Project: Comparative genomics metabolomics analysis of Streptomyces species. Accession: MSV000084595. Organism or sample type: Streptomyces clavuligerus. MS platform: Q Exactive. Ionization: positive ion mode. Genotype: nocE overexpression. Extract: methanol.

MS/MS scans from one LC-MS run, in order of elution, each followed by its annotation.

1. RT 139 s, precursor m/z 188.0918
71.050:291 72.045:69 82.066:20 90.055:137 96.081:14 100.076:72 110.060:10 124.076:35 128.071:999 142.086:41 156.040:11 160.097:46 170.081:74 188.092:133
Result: Fragments: 128.071 C6H10NO2+, 90.055 C3H8NO2+, 71.050 C4H7O+. The ion is C8H14NO4+. Estimated probability 1.00.

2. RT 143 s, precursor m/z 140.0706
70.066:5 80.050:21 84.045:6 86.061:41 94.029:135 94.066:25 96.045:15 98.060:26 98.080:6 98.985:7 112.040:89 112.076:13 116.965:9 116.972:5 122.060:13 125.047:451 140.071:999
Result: Fragment formulas: 112.040 C5H6NO2+, 98.060 C5H8NO+, 94.029 C5H4NO+, 86.061 C4H8NO+. C7H10NO2+; most likely C7H9NO2 as [M+H]+. No structure assigned. Estimated probability 0.92.

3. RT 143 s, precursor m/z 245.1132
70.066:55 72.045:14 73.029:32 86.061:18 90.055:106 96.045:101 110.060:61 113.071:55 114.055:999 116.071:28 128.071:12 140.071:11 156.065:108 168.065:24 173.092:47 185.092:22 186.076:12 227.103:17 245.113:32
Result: The ion is C10H17N2O5+. Class: Carboxylic acids and derivatives. Estimated probability 0.99.

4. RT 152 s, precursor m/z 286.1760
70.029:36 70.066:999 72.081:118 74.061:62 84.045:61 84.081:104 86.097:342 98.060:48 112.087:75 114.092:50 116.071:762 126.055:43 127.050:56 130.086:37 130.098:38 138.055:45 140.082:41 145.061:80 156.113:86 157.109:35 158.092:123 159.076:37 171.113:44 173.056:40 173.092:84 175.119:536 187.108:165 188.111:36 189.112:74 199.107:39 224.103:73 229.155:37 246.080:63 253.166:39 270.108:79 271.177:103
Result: Fragment formulas: 116.071 C5H10NO2+, 70.066 C4H8N+. C13H24N3O4+; most likely C13H23N3O4 as [M+H]+. No structure assigned. Estimated probability 0.97.

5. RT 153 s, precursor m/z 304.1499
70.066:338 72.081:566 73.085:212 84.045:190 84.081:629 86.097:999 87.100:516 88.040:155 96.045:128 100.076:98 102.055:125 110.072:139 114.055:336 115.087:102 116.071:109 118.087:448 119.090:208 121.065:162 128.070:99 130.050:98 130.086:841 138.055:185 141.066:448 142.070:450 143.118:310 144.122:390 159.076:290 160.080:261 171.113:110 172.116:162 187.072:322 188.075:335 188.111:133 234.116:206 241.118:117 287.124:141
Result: Assigned ions: 141.066 C6H9N2O2+, 130.086 C6H12NO2+, 118.087 C5H12NO2+, 86.097 C5H12N+, 84.081 C5H10N+, 72.081 C4H10N+. C12H22N3O6+; most likely C12H21N3O6 as [M+H]+. No structure assigned. Estimated probability 0.97.

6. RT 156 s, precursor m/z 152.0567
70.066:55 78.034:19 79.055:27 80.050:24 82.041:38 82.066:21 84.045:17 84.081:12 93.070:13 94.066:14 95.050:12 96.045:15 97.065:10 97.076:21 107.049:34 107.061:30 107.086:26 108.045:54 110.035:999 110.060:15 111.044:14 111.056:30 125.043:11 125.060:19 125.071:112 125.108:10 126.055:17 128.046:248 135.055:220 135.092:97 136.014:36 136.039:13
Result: The ion is C5H6N5O+. Estimated probability 0.99.

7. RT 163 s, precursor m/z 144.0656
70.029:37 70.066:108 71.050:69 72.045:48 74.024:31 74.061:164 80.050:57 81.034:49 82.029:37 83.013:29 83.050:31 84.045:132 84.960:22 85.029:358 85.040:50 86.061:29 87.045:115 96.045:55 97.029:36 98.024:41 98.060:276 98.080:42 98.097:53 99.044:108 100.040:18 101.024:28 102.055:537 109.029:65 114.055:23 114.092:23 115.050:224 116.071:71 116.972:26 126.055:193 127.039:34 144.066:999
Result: Assigned ions: 126.055 C6H8NO2+, 102.055 C4H8NO2+, 98.060 C5H8NO+, 85.029 C4H5O2+, 84.045 C4H6NO+, 74.061 C3H8NO+. The ion is C6H10NO3+. Estimated probability 0.99.

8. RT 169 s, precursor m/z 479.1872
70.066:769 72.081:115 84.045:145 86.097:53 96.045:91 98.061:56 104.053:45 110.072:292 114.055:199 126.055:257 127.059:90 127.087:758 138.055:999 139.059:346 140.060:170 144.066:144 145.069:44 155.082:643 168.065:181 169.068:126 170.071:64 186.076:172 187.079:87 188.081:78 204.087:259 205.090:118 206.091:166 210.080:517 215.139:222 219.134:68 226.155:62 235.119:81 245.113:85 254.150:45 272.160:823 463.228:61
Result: Main product ions: 204.087 C8H14NO5+, 155.082 C7H11N2O2+, 138.055 C7H8NO2+, 127.087 C6H11N2O+, 126.055 C6H8NO2+, 70.066 C4H8N+. The ion is C19H31N2O12+. Estimated probability 0.93.

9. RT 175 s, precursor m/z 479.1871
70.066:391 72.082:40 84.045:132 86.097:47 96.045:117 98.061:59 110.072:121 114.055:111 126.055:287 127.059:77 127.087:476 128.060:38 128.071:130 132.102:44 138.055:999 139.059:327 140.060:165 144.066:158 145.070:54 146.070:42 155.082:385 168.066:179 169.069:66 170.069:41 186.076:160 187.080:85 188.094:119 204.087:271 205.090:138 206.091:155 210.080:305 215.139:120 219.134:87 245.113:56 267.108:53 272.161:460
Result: Fragment formulas: 138.055 C7H8NO2+, 127.087 C6H11N2O+, 70.066 C4H8N+. The ion is C19H31N2O12+. Estimated probability 0.93.

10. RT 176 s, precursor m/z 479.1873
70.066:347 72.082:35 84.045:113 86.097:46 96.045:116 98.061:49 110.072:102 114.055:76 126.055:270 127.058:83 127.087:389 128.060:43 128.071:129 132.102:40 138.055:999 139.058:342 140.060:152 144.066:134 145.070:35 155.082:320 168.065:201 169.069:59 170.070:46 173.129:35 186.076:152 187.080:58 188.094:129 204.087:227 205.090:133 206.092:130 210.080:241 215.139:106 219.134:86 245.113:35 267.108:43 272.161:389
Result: Fragment formulas: 155.082 C7H11N2O2+, 138.055 C7H8NO2+, 127.087 C6H11N2O+, 70.066 C4H8N+. The ion is C19H31N2O12+. Estimated probability 0.93.

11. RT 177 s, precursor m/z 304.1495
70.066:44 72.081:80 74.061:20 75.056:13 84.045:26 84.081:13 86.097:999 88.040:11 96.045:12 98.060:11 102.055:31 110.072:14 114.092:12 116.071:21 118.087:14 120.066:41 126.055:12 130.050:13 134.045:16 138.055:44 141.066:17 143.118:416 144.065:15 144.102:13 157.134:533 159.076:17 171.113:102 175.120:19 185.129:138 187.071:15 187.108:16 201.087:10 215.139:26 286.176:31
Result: Peaks explained: 157.134 C8H17N2O+, 143.118 C7H15N2O+, 86.097 C5H12N+. C12H22N3O6+; most likely C12H21N3O6 as [M+H]+. No structure assigned. Estimated probability 0.98.
Structure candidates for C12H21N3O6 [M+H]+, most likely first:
  Gly-Ile-Asp, CCC(C)C(NC(=O)CN)C(=O)NC(CC(=O)O)C(=O)O (10%)
  Gly-Leu-Asp, CC(C)CC(NC(=O)CN)C(=O)NC(CC(=O)O)C(=O)O (6%)
  none of these (84%)

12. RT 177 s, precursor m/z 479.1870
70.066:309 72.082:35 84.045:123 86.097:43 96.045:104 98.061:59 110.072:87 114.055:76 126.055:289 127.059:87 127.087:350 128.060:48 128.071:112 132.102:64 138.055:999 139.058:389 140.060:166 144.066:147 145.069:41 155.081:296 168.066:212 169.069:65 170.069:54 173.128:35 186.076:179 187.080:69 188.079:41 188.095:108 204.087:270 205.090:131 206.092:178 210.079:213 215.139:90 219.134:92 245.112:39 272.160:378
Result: Assigned ions: 138.055 C7H8NO2+, 127.087 C6H11N2O+, 70.066 C4H8N+. The ion is C19H31N2O12+. Estimated probability 0.93.
